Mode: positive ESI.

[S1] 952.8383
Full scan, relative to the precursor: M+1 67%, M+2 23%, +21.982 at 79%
672.503	2.4
648.501	3.0
647.492	4.1
624.501	3.1
623.495	3.9
622.483	2.0
121.102	2.5
113.876	2.1
105.865	2.7
105.857	4.2
102.129	100.0
95.087	3.3
85.102	7.4 = C6H13+
81.071	3.1
Interpretation: Ion formula C61H110NO6+; adduct and structure open. (p = 0.91). Elutes at 954 s. CE 25.

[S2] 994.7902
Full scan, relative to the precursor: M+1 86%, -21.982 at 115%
695.507	12.4 = C47H67O4+
649.522	100.0 = C43H69O4+
339.290	11.9
311.239	4.9 = C22H31O+
293.228	7.4 = C22H29+
265.254	6.2 = C18H33O+
227.181	4.5 = C17H23+
211.149	4.9 = C16H19+
201.164	5.7
185.134	5.4 = C14H17+
173.133	4.9 = C13H17+
171.118	7.3 = C13H15+
169.102	4.6 = C13H13+
161.133	5.3 = C12H17+
159.118	6.8 = C12H15+
157.102	6.0 = C12H13+
149.134	4.2 = C11H17+
147.118	5.0 = C11H15+
145.102	10.2 = C11H13+
143.087	4.8 = C11H11+
135.118	9.0 = C10H15+
133.102	9.3 = C10H13+
131.086	14.3 = C10H11+
129.071	5.0 = C10H9+
121.102	12.4 = C9H13+
119.086	11.6 = C9H11+
117.071	10.0 = C9H9+
109.102	7.8 = C8H13+
107.087	7.6 = C8H11+
105.071	10.8 = C8H9+
95.087	15.9 = C7H11+
93.071	12.2 = C7H9+
91.055	16.5 = C7H7+
83.087	6.9 = C6H11+
81.071	14.1 = C6H9+
79.055	11.3 = C6H7+
Interpretation: Best ion formula, uncertain: C65H104NO6+. Elutes at 955 s. CE 25.

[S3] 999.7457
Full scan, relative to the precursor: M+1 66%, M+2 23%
999.745	100.0 = precursor
873.690	1.1
717.488	6.8
695.507	1.8
671.504	19.2 = C43H68NaO4+
649.522	5.4
502.835	0.6
351.231	2.5
249.925	1.3
144.883	0.6
131.086	0.7
122.082	3.0
121.102	0.9 = C9H13+
119.087	1.0 = C9H11+
118.967	0.7
114.891	0.5
111.080	3.5 = C5H12NaO+
109.101	0.8
107.086	0.6
105.070	1.0 = C8H9+
95.086	0.9 = C7H11+
93.071	1.1 = C7H9+
91.055	1.0 = C7H7+
81.071	1.1 = C6H9+
79.055	0.9 = C6H7+
Interpretation: Ion C65H100NaO6+, likely [M+Na]+ of C65H100O6; structure open. (p = 0.91). Elutes at 957 s. CE 25.

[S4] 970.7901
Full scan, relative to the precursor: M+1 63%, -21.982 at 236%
697.520	14.6
649.521	44.2
625.522	100.0 = C41H69O4+
623.506	44.0 = C41H67O4+
621.489	14.9
337.275	29.3 = C21H37O3+
293.227	9.8
269.227	11.8
203.180	19.2 = C15H23+
201.165	13.4 = C15H21+
187.149	9.8 = C14H19+
185.133	10.4 = C14H17+
173.134	14.1 = C13H17+
171.117	13.2 = C13H15+
161.133	14.5 = C12H17+
159.118	16.4 = C12H15+
157.102	12.6 = C12H13+
147.118	15.4 = C11H15+
145.102	16.7 = C11H13+
143.086	10.6 = C11H11+
135.117	18.0 = C10H15+
133.102	26.6 = C10H13+
131.086	30.1 = C10H11+
123.118	10.0 = C9H15+
121.102	24.4 = C9H13+
119.086	30.6 = C9H11+
117.071	20.8 = C9H9+
109.102	21.9 = C8H13+
107.086	21.3 = C8H11+
105.071	24.2 = C8H9+
95.086	38.3 = C7H11+
93.071	28.7 = C7H9+
91.055	34.2 = C7H7+
83.087	13.7 = C6H11+
81.071	43.1 = C6H9+
79.055	23.2 = C6H7+
Interpretation: Ion C63H104NO6+, likely [M+NH4]+ of C63H100O6; structure open. (p = 0.98). Elutes at 963 s. CE 25.

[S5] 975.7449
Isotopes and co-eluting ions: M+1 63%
975.743	100.0 = precursor
719.503	5.4
697.519	0.9 = C45H70NaO4+
693.487	2.4
671.504	3.4 = C43H68NaO4+
649.527	1.0 = C43H69O4+
647.504	9.0 = C41H68NaO4+
645.486	4.2
625.522	2.7
623.507	1.0
351.230	2.0
339.293	0.8 = C21H39O3+
243.924	1.3
133.103	0.6 = C10H13+
131.086	0.8 = C10H11+
119.086	0.8 = C9H11+
109.102	0.6 = C8H13+
105.071	0.7 = C8H9+
95.086	1.1 = C7H11+
93.071	0.7 = C7H9+
91.055	0.9 = C7H7+
81.071	1.1 = C6H9+
79.055	0.6 = C6H7+
Interpretation: Best ion formula, uncertain: C63H100NaO6+. Elutes at 965 s. CE 25.

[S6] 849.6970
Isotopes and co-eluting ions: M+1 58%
849.697	100.0 = precursor
621.491	1.8 = C39H66NaO4+
599.505	0.9 = C37H68NaO4+
595.472	10.4 = C37H64NaO4+
573.489	5.4 = C35H66NaO4+
569.456	5.9
547.474	3.6 = C33H64NaO4+
263.239	0.6 = C18H31O+
135.118	0.6 = C10H15+
109.102	0.5 = C8H13+
95.086	1.1 = C7H11+
83.086	0.6 = C6H11+
81.071	1.0 = C6H9+
Interpretation: Best ion formula, uncertain: C53H94NaO6+. Elutes at 966 s. CE 25.

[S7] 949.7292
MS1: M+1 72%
949.728	100.0 = precursor
693.488	8.6 = C45H66NaO4+
671.508	1.1
645.488	9.4 = C41H66NaO4+
623.507	2.5
621.488	8.1 = C39H66NaO4+
599.507	1.7
351.231	1.8
327.231	0.6 = C20H32NaO2+
313.275	1.7
203.181	0.6 = C15H23+
133.102	0.7 = C10H13+
131.086	0.7 = C10H11+
122.082	0.7
121.102	0.6 = C9H13+
119.087	0.7 = C9H11+
109.102	0.7 = C8H13+
105.071	0.8 = C8H9+
95.086	1.3 = C7H11+
93.071	0.7 = C7H9+
91.055	1.2 = C7H7+
81.071	1.2 = C6H9+
79.055	0.6 = C6H7+
Interpretation: Ion C61H98NaO6+, likely [M+Na]+ of C61H98O6; structure open. (p = 0.95). Elutes at 966 s. CE 25.

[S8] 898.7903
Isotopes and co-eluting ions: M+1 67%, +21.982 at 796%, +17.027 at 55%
642.524	42.4
641.517	23.0 = C41H69O5+
616.503	43.4
615.500	16.0
599.500	20.5
579.520	41.5 = C40H67O2+
578.514	78.1
577.513	100.0 = C36H67NO4+•
576.509	42.5
575.499	19.0
573.486	18.7
338.281	13.4
322.247	20.0
321.244	47.8 = C20H33O3+
314.280	17.2
286.227	13.3
240.775	13.2
203.173	15.4
201.165	21.7 = C15H21+
159.118	12.9 = C12H15+
135.117	12.5 = C10H15+
131.086	17.5 = C10H11+
121.102	27.5 = C9H13+
119.087	15.2 = C9H11+
110.105	16.5
109.102	23.6 = C8H13+
108.090	14.8
99.860	20.3
96.090	21.7
95.087	47.7 = C7H11+
93.071	25.4 = C7H9+
91.055	12.8 = C7H7+
85.102	12.5 = C6H13+
83.087	27.6 = C6H11+
81.071	45.8 = C6H9+
79.055	15.7 = C6H7+
Interpretation: Ion formula C57H104NO6+; adduct and structure open. (p = 0.91). Elutes at 966 s. CE 25.

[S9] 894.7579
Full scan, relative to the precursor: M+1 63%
649.523	4.7 = C43H69O4+
623.507	18.8 = C41H67O4+
621.490	22.8 = C41H65O4+
595.475	4.2 = C39H63O4+
575.507	7.0 = C37H67O4+
573.491	6.4 = C37H65O4+
549.490	100.0 = C35H65O4+
313.275	8.9 = C19H37O3+
311.239	5.7 = C22H31O+
293.227	6.5
239.238	5.7 = C16H31O+
237.222	5.3 = C16H29O+
227.180	4.2 = C17H23+
201.165	4.3 = C15H21+
171.118	4.3 = C13H15+
161.133	3.8
159.118	4.5 = C12H15+
145.102	4.7 = C11H13+
135.118	8.0 = C10H15+
133.102	5.5 = C10H13+
131.086	6.8 = C10H11+
123.118	6.7 = C9H15+
121.102	9.7 = C9H13+
119.086	5.7 = C9H11+
117.071	4.5 = C9H9+
109.102	10.4 = C8H13+
107.087	5.5 = C8H11+
105.071	4.4 = C8H9+
97.102	6.4 = C7H13+
95.086	17.1 = C7H11+
93.071	8.0 = C7H9+
91.055	7.0 = C7H7+
85.102	4.5 = C6H13+
83.086	8.6 = C6H11+
81.071	15.1 = C6H9+
79.055	5.5 = C6H7+
Interpretation: [M+NH4]+ of TG 54:7, C57H96O6 (rule-based lipid annotation). Only the total of carbons and double bonds is known. Elutes at 970 s. CE 25.

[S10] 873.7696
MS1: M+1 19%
856.750	10.1
603.530	7.8
602.517	39.6 = C38H68NO4+
601.512	51.6 = C38H67NO4+•
600.506	51.2 = C38H66NO4+
599.498	54.8 = C38H65NO4+•
598.493	29.0
578.515	48.2
577.512	87.1 = C36H67NO4+•
576.504	100.0 = C36H66NO4+
575.497	90.6 = C36H65NO4+•
574.491	65.5
573.484	39.5
572.479	13.9
263.236	10.7 = C13H31N2O3+
262.225	14.3
261.222	12.9
163.149	8.5 = C12H19+
149.133	12.1 = C11H17+
136.121	9.6
135.118	15.9 = C10H15+
133.102	8.3 = C10H13+
123.118	15.6 = C9H15+
122.105	8.9
121.102	23.9 = C9H13+
110.105	9.2
109.102	20.8 = C8H13+
107.086	13.7 = C8H11+
97.102	13.0 = C7H13+
96.090	14.0
95.086	43.4 = C7H11+
93.071	17.0 = C7H9+
83.086	20.8 = C6H11+
82.074	12.7
81.071	43.0 = C6H9+
79.055	10.9 = C6H7+
Interpretation: Ion formula C54H101N2O6+; adduct and structure open. Another ion of the same compound would help confirm this. (p = 0.95). Elutes at 972 s. CE 25.

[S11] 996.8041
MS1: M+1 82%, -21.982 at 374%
928.746	32.8 = C60H98NO6+
876.711	11.7
697.521	24.7
651.538	94.0 = C43H71O4+
649.522	100.0 = C43H69O4+
623.508	9.8 = C41H67O4+
339.292	21.8 = C21H39O3+
295.243	10.2
265.253	12.0
201.165	9.5 = C15H21+
171.118	10.9 = C13H15+
161.133	9.8 = C12H17+
159.117	13.1 = C12H15+
157.102	8.8 = C12H13+
149.133	8.4 = C11H17+
147.117	10.3 = C11H15+
145.102	15.6 = C11H13+
143.086	9.9 = C11H11+
135.118	15.1 = C10H15+
133.102	18.6 = C10H13+
131.086	20.7 = C10H11+
129.071	8.7 = C10H9+
121.102	19.1 = C9H13+
119.087	25.1 = C9H11+
117.071	17.9 = C9H9+
109.102	14.2 = C8H13+
107.086	16.0 = C8H11+
105.071	20.4 = C8H9+
97.102	8.8 = C7H13+
95.086	31.2 = C7H11+
93.071	22.9 = C7H9+
91.055	25.6 = C7H7+
88.113	10.3
83.086	13.5 = C6H11+
81.071	28.4 = C6H9+
79.055	18.8 = C6H7+
Interpretation: Ion formula C65H106NO6+; adduct and structure open. (p = 0.99). Elutes at 975 s. CE 25.

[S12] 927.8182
673.519	31.5 = C40H69N2O6+
671.497	27.1
670.490	16.0
651.544	13.8
649.520	21.5 = C38H69N2O6+
647.503	100.0 = C38H67N2O6+
646.493	10.8
645.488	64.8 = C38H65N2O6+
627.539	10.9 = C41H71O4+
625.520	36.2 = C36H69N2O6+
623.503	72.8 = C36H67N2O6+
622.488	11.2
621.488	43.7 = C36H65N2O6+
601.517	22.9
599.502	27.4 = C34H67N2O6+
595.473	25.6 = C34H63N2O6+
573.487	15.4 = C32H65N2O6+
231.924	25.2
135.118	10.8 = C10H15+
121.102	11.2 = C9H13+
103.088	14.2 = C4H11N2O+
103.079	75.6
95.086	23.0 = C7H11+
93.071	11.2 = C7H9+
81.071	21.2 = C6H9+
Interpretation: Ion formula C58H107N2O6+; adduct and structure open. Another ion of the same compound would help confirm this. (p = 0.91). Elutes at 978 s. CE 25.

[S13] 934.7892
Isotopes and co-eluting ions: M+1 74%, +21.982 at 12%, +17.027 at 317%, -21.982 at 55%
876.718	12.0 = C56H94NO6+
649.522	21.9 = C43H69O4+
647.503	4.2
637.521	5.8
635.506	20.2
589.521	100.0 = C38H69O4+
587.504	10.1
339.290	6.3
325.275	5.8 = C20H37O3+
311.238	7.2
293.227	6.2
265.253	6.2
251.237	6.2
227.180	3.9
171.118	3.7
163.149	3.7
149.133	5.7 = C11H17+
145.102	4.8 = C11H13+
135.117	11.1 = C10H15+
133.102	5.2 = C10H13+
131.086	6.0 = C10H11+
123.118	5.6 = C9H15+
121.102	12.4 = C9H13+
119.086	4.7 = C9H11+
117.071	3.5
111.118	4.6 = C8H15+
109.102	10.1 = C8H13+
107.086	6.0 = C8H11+
105.071	4.6 = C8H9+
97.102	7.4 = C7H13+
95.086	18.4 = C7H11+
93.071	8.1 = C7H9+
91.055	6.1 = C7H7+
83.086	10.3 = C6H11+
81.071	16.6 = C6H9+
79.055	5.2 = C6H7+
Interpretation: Level 3: TG 57:8 | C60H100O6 | [M+NH4]+. Elutes at 982 s. CE 25.

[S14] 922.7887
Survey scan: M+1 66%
651.534	6.1
649.522	20.6 = C43H69O4+
625.522	41.0 = C41H69O4+
623.506	25.9 = C41H67O4+
601.522	100.0 = C39H69O4+
575.506	32.4 = C37H67O4+
339.290	18.0
337.275	18.0
313.255	6.2 = C22H33O+
287.238	10.7
269.227	13.6
265.253	7.0
263.238	8.0
203.180	17.9 = C15H23+
201.165	6.4 = C15H21+
175.148	6.4
161.133	6.4 = C12H17+
149.133	6.1 = C11H17+
147.118	6.7 = C11H15+
145.102	6.5 = C11H13+
135.117	10.5 = C10H15+
133.102	11.8 = C10H13+
131.086	9.8 = C10H11+
123.117	8.9 = C9H15+
121.102	12.3 = C9H13+
119.086	12.0 = C9H11+
109.102	15.4 = C8H13+
107.086	8.9 = C8H11+
105.071	8.9 = C8H9+
97.102	7.2 = C7H13+
95.086	24.1 = C7H11+
93.071	11.5 = C7H9+
91.055	8.7 = C7H7+
83.086	8.4 = C6H11+
81.071	24.1 = C6H9+
79.055	8.4 = C6H7+
Interpretation: [M+NH4]+ of TG 56:7, C59H100O6 (rule-based lipid annotation). Only the total of carbons and double bonds is known. Elutes at 983 s. CE 25.

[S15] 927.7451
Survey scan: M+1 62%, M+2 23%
927.744	100.0 = precursor
671.506	2.4 = C43H68NaO4+
649.524	0.9
647.505	5.0 = C41H68NaO4+
645.489	5.1 = C41H66NaO4+
625.522	1.3
623.504	5.9 = C39H68NaO4+
601.520	2.3 = C37H70NaO4+
597.488	2.0 = C37H66NaO4+
575.505	1.1 = C35H68NaO4+
353.248	0.6 = C22H34NaO2+
339.292	0.6 = C21H39O3+
337.274	0.5 = C19H38NaO3+
327.232	0.7 = C20H32NaO2+
231.924	1.2
109.102	0.6 = C8H13+
103.088	0.7
103.080	3.7
95.086	0.9 = C7H11+
81.071	1.0 = C6H9+
Interpretation: Ion C59H100NaO6+, likely [M+Na]+ of C59H100O6; structure open. Likely class: Glycerolipids. (p = 0.92). Elutes at 983 s. CE 25.

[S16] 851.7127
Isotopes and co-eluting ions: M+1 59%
851.713	100.0 = precursor
623.503	1.3
601.523	0.6
597.488	7.2 = C37H66NaO4+
595.473	4.3 = C37H64NaO4+
579.519	0.9 = C40H67O2+
578.519	0.9
577.512	0.8
575.505	4.5 = C35H68NaO4+
573.491	2.6
571.472	3.4 = C35H64NaO4+
569.457	2.5 = C35H62NaO4+
551.494	0.6
549.490	3.0 = C33H66NaO4+
547.474	1.7
237.224	0.6 = C16H29O+
212.943	0.6
212.917	1.2
123.118	0.6 = C9H15+
121.102	0.7 = C9H13+
109.102	0.9 = C8H13+
97.102	0.6 = C7H13+
95.086	1.4 = C7H11+
83.086	0.7 = C6H11+
81.071	1.2 = C6H9+
Interpretation: Ion C53H96NaO6+, likely [M+Na]+ of C53H96O6; structure open. Likely class: Glycerolipids. (p = 0.93). Elutes at 988 s. CE 25.

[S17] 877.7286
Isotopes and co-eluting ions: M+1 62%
877.728	100.0 = precursor
623.504	6.3 = C39H68NaO4+
601.522	3.3
597.488	5.0 = C37H66NaO4+
595.472	6.7 = C37H64NaO4+
578.518	0.6
577.512	0.7
576.504	0.6
575.504	3.1 = C35H68NaO4+
573.490	3.8
237.223	0.6 = C16H29O+
135.118	0.7 = C10H15+
121.102	0.6 = C9H13+
109.102	0.6 = C8H13+
95.086	1.0 = C7H11+
83.086	0.6 = C6H11+
81.071	1.3 = C6H9+
Interpretation: Ion C55H98NaO6+, likely [M+Na]+ of C55H98O6; structure open. (p = 0.92). Elutes at 988 s. CE 25.

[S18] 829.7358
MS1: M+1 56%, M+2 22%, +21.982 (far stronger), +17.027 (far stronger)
829.732	100.0 = precursor
811.721	12.4 = C53H95O5+
601.522	13.6 = C39H69O4+
575.506	27.2 = C37H67O4+
573.490	64.8 = C37H65O4+
549.490	19.4 = C35H65O4+
547.474	9.4
545.496	4.5 = C36H65O3+
527.485	3.9 = C36H63O2+
517.464	22.4 = C34H61O3+
499.453	26.3 = C34H59O2+
481.442	4.6
313.275	23.1 = C19H37O3+
311.259	4.5
285.244	3.8 = C17H33O3+
263.238	5.3
239.238	4.8 = C16H31O+
237.222	4.9
219.212	3.3 = C16H27+
163.149	3.9 = C12H19+
151.149	3.8 = C11H19+
149.133	5.4 = C11H17+
137.133	6.3 = C10H17+
135.118	8.1 = C10H15+
123.118	11.1 = C9H15+
121.102	9.9 = C9H13+
111.118	5.1 = C8H15+
109.102	17.5 = C8H13+
107.086	3.9 = C8H11+
97.102	10.8 = C7H13+
95.086	27.8 = C7H11+
93.071	4.0 = C7H9+
85.102	6.5 = C6H13+
83.087	12.5 = C6H11+
81.071	21.0 = C6H9+
79.055	3.5 = C6H7+
Interpretation: Ion C53H97O6+, likely [M+H]+ of C53H96O6; structure open. Likely class: Glycerolipids. (p = 0.96). Elutes at 989 s. CE 25.

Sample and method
Source: Mus musculus
Instrument: Thermo Q Exactive Plus Orbitrap
Study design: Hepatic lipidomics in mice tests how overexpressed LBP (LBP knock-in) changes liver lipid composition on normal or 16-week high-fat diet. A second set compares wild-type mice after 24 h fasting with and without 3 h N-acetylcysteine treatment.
This injection: material: liver; genotype: LBP overexpression knock-in (LBP KI/KI); method: positive mode, reversed phase C18; time: 16 weeks; treatment: high-fat diet
Project: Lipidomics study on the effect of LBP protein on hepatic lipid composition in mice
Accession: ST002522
